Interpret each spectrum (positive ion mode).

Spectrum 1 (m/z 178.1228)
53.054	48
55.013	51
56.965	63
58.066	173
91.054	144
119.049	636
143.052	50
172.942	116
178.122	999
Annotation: Composition C11H16NO+; not identified further. Retention time: 10 s.
Annotated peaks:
  m/z 58.066 C3H8N+
  m/z 91.054 C7H7+
  m/z 119.049 C8H7O+
  m/z 178.122 C11H16NO+ (precursor)
Chance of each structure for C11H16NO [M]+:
  0.34 (3-formylphenyl)methyl-trimethylazanium, C[N+](C)(C)Cc1cccc(C=O)c1
  0.27 (2-formylphenyl)methyl-trimethylazanium, C[N+](C)(C)Cc1ccccc1C=O
  0.16 trimethyl(phenacyl)azanium, C[N+](C)(C)CC(=O)c1ccccc1
  0.04 (4-formylphenyl)methyl-trimethylazanium, C[N+](C)(C)Cc1ccc(C=O)cc1
  0.19 none of these

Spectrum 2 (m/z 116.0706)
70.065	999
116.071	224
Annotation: Composition C5H10NO2+; not identified further. Class: Carboxylic acids and derivatives. Possibly formed in the source. Retention time: 16 s.
Annotated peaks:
  m/z 70.065 C4H8N+
  m/z 116.071 C5H10NO2+ (precursor)

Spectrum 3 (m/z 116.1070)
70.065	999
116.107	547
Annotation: Composition C6H14NO+; not identified further. Retention time: 16 s.
Annotated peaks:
  m/z 70.065 C4H8N+
  m/z 116.107 C6H14NO+ (precursor)

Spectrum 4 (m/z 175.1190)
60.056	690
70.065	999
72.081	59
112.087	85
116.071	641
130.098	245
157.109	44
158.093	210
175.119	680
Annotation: Arginine, C6H14N4O2, [M+H]+, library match (level 2). SMILES C(=O)(O)C(N)CCCN=C(N)N. Retention time: 17 s.
Annotated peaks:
  m/z 70.065 C4H8N+
  m/z 72.081 C4H10N+
  m/z 112.087 C5H10N3+
  m/z 116.071 C5H10NO2+ (*CCCC(N)C(=O)O)
  m/z 130.098 C5H12N3O+
  m/z 157.109 C6H13N4O+
  m/z 158.093 C6H12N3O2+
  m/z 175.119 C6H15N4O2+ (precursor)

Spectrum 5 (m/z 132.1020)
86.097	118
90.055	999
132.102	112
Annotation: Ion C6H14NO2+, likely [M+H]+ of C6H13NO2; structure open. Retention time: 19 s.
Annotated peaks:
  m/z 86.097 C5H12N+
  m/z 90.055 C3H8NO2+
  m/z 132.102 C6H14NO2+ (precursor)
Chance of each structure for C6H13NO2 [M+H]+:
  0.06 2-(propan-2-ylamino)propanoic acid, CC(C)NC(C)C(=O)O
  0.05 Leucine, CC(C)CC(N)C(=O)O
  0.89 none of these

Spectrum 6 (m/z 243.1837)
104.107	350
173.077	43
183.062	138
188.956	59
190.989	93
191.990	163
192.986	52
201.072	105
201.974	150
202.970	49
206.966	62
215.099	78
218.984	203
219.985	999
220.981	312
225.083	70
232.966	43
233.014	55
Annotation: Unassigned. Retention time: 19 s.

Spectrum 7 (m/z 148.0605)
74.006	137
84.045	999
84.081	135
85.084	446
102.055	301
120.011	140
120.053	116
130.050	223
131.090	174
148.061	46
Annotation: C5H9NO4, seen as [M+H]+; assigned to glutamic acid, NC(CCC(=O)O)C(=O)O. Retention time: 22 s.
Annotated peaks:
  m/z 84.045 C4H6NO+
  m/z 102.055 C4H8NO2+
  m/z 130.050 C5H8NO3+
  m/z 148.061 C5H10NO4+ (precursor)
Chance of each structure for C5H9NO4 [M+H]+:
  0.95 glutamic acid, NC(CCC(=O)O)C(=O)O
  0.05 none of these

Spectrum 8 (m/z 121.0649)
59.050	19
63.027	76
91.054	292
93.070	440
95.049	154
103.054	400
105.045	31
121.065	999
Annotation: Composition C8H9O+; not identified further. Retention time: 22 s.
Annotated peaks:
  m/z 91.054 C7H7+
  m/z 93.070 C7H9+
  m/z 95.049 C6H7O+
  m/z 103.054 C8H7+
  m/z 121.065 C8H9O+ (precursor)

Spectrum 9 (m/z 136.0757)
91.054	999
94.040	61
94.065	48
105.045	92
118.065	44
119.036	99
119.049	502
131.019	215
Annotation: Composition C8H10NO+; not identified further. Retention time: 22 s.
Annotated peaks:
  m/z 91.054 C7H7+
  m/z 94.065 C6H8N+
  m/z 118.065 C8H8N+
  m/z 119.049 C8H7O+

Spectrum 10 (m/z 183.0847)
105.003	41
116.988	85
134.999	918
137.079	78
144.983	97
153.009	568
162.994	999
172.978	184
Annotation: No annotation. Retention time: 24 s.

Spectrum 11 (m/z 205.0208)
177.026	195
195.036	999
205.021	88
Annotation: Unassigned. Retention time: 25 s.

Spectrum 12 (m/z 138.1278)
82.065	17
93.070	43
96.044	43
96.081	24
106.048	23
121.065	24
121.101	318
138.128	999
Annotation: Composition C9H16N+; not identified further. Retention time: 28 s.
Annotated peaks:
  m/z 82.065 C5H8N+
  m/z 93.070 C7H9+
  m/z 96.081 C6H10N+
  m/z 121.101 C9H13+
  m/z 138.128 C9H16N+ (precursor)

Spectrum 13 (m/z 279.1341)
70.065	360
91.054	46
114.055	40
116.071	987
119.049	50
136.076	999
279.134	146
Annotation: [M+H]+, C14H18N2O4, C(=O)(O)C1CCCN1C(=O)C(N)Cc1ccc(O)cc1, tyrosyl-proline [level 2]. Retention time: 33 s.
Annotated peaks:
  m/z 70.065 C4H8N+ pyrrolinium (proline/pyrrolidine immonium)
  m/z 91.054 C7H7+ benzyl/tropylium
  m/z 114.055 C5H8NO2+ (*N1CCCC1C(=O)O)
  m/z 116.071 C5H10NO2+ (*N1CCCC1C(=O)O)
  m/z 119.049 C8H7O+
  m/z 136.076 C8H10NO+ tyrosine immonium
  m/z 279.134 C14H19N2O4+ (precursor)

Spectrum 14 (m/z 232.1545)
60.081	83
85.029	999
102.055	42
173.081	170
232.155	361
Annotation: CAR 4:0, C11H22NO4, [M]+ (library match). Compound class: acylcarnitine. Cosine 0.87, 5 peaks. Retention time: 34 s.
Annotated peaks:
  m/z 60.081 C3H10N+
  m/z 85.029 C4H5O2+
  m/z 173.081 C8H13O4+
  m/z 232.155 C11H22NO4+ (precursor)

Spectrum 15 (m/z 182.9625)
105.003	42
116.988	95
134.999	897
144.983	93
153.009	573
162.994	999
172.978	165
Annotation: Unknown. Retention time: 38 s.

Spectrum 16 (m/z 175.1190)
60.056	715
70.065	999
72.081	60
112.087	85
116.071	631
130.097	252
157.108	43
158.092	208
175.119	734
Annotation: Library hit: Arginine; C6H14N4O2; [M+H]+; NC(N)=NCCCC(N)C(=O)O. A positional isomer or stereoisomer could give the same spectrum. Retention time: 40 s.
Annotated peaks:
  m/z 70.065 C4H8N+
  m/z 72.081 C4H10N+
  m/z 112.087 C5H10N3+
  m/z 116.071 C5H10NO2+ (*CCCC(N)C(=O)O)
  m/z 130.097 C5H12N3O+
  m/z 157.108 C6H13N4O+
  m/z 158.092 C6H12N3O2+
  m/z 175.119 C6H15N4O2+ (precursor)

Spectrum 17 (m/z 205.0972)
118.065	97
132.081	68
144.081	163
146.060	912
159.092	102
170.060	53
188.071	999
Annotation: Tryptophan, C11H12N2O2, [M+H]+, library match (level 2). SMILES NC(Cc1c[nH]c2ccccc12)C(=O)O Ambiguous: O=C(O)CNCc1c[nH]c2ccccc12 fits too. Retention time: 52 s.
Annotated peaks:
  m/z 118.065 C8H8N+
  m/z 132.081 C9H10N+
  m/z 144.081 C10H10N+
  m/z 146.060 C9H8NO+
  m/z 159.092 C10H11N2+
  m/z 170.060 C11H8NO+
  m/z 188.071 C11H10NO2+

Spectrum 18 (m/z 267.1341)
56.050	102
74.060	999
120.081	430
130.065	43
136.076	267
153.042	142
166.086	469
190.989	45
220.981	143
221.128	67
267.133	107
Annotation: [M+H]+ of C13H18N2O4. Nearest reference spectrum H-Thr-Phe-OH, CC(O)C(N)C(=O)NC(Cc1ccccc1)C(=O)O; the fit is partial, so an isomer is as likely. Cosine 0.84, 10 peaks. Retention time: 55 s.
Annotated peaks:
  m/z 56.050 C3H6N+
  m/z 74.060 C3H8NO+
  m/z 120.081 C8H10N+
  m/z 136.076 C8H10NO+
  m/z 166.086 C9H12NO2+
  m/z 221.128 C12H17N2O2+
  m/z 267.133 C13H19N2O4+ (precursor)

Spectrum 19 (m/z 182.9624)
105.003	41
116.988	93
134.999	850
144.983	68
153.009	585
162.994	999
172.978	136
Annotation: No confident match or formula. Retention time: 61 s.

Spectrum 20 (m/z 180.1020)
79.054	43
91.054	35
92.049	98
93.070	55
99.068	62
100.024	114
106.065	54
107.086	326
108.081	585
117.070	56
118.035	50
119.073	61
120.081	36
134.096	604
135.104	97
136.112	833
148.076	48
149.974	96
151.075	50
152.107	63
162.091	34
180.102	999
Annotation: Ion C10H14NO2+, likely [M+H]+ of C10H13NO2; structure open. Retention time: 62 s.
Annotated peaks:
  m/z 79.054 C6H7+
  m/z 91.054 C7H7+
  m/z 92.049 C6H6N+
  m/z 93.070 C7H9+
  m/z 106.065 C7H8N+
  m/z 107.086 C8H11+
  m/z 108.081 C7H10N+
  m/z 117.070 C9H9+
  m/z 120.081 C8H10N+
  m/z 134.096 C9H12N+
  m/z 135.104 C9H13N+•
  m/z 136.112 C9H14N+
  m/z 148.076 C9H10NO+
  m/z 151.075 C9H11O2+
  m/z 152.107 C9H14NO+
  m/z 162.091 C10H12NO+
  m/z 180.102 C10H14NO2+ (precursor)

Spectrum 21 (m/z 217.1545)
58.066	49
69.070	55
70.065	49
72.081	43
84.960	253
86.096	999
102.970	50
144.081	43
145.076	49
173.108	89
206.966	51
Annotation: Ion C10H21N2O3+, likely [M+H]+ of C10H20N2O3; structure open. Class: Carboxylic acids and derivatives. Retention time: 62 s.
Annotated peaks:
  m/z 58.066 C3H8N+
  m/z 69.070 C5H9+
  m/z 70.065 C4H8N+
  m/z 72.081 C4H10N+
  m/z 86.096 C5H12N+

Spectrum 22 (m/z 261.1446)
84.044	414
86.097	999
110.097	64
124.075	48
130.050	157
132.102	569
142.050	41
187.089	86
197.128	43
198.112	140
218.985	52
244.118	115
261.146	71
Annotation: Neutral formula C11H20N2O5 ([M+H]+); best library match gamma-Glutamylleucine, SMILES CC(C)CC(NC(=O)CCC(N)C(=O)O)C(=O)O. No standard was run, so an isomer is possible. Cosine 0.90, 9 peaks. Retention time: 62 s.
Annotated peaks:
  m/z 84.044 C4H6NO+
  m/z 86.097 C5H12N+
  m/z 130.050 C5H8NO3+
  m/z 132.102 C6H14NO2+
  m/z 142.050 C6H8NO3+
  m/z 198.112 C10H16NO3+
  m/z 244.118 C11H18NO5+
  m/z 261.146 C11H21N2O5+ (precursor)

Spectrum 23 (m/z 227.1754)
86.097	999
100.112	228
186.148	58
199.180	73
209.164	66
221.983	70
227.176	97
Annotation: Composition C12H23N2O2+; not identified further. Class: Carboxylic acids and derivatives. Retention time: 74 s.
Annotated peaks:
  m/z 86.097 C5H12N+
  m/z 100.112 C6H14N+
  m/z 186.148 C10H20NO2+
  m/z 199.180 C11H23N2O+
  m/z 209.164 C12H21N2O+
  m/z 227.176 C12H23N2O2+ (precursor)

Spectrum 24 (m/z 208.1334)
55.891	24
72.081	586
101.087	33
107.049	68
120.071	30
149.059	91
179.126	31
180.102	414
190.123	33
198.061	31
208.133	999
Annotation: Composition C12H18NO2+; not identified further. Retention time: 75 s.
Annotated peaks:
  m/z 72.081 C4H10N+
  m/z 107.049 C7H7O+
  m/z 149.059 C9H9O2+
  m/z 180.102 C10H14NO2+
  m/z 190.123 C12H16NO+
  m/z 208.133 C12H18NO2+ (precursor)

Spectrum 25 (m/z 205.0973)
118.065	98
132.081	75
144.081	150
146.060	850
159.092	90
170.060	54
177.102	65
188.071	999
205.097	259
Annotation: [M+H]+ of Tryptophan (C11H12N2O2); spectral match. NC(Cc1c[nH]c2ccccc12)C(=O)O Alternative with the same formula: O=C(O)CNCc1c[nH]c2ccccc12. Compound class: Indoles and derivatives. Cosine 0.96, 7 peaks. Retention time: 76 s.
Annotated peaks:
  m/z 118.065 C8H8N+
  m/z 132.081 C9H10N+
  m/z 144.081 C10H10N+
  m/z 146.060 C9H8NO+
  m/z 159.092 C10H11N2+
  m/z 170.060 C11H8NO+
  m/z 188.071 C11H10NO2+
  m/z 205.097 C11H13N2O2+ (precursor)

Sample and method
Source given for the study: environmental samples
Mass spectrometer: Q Exactive
Study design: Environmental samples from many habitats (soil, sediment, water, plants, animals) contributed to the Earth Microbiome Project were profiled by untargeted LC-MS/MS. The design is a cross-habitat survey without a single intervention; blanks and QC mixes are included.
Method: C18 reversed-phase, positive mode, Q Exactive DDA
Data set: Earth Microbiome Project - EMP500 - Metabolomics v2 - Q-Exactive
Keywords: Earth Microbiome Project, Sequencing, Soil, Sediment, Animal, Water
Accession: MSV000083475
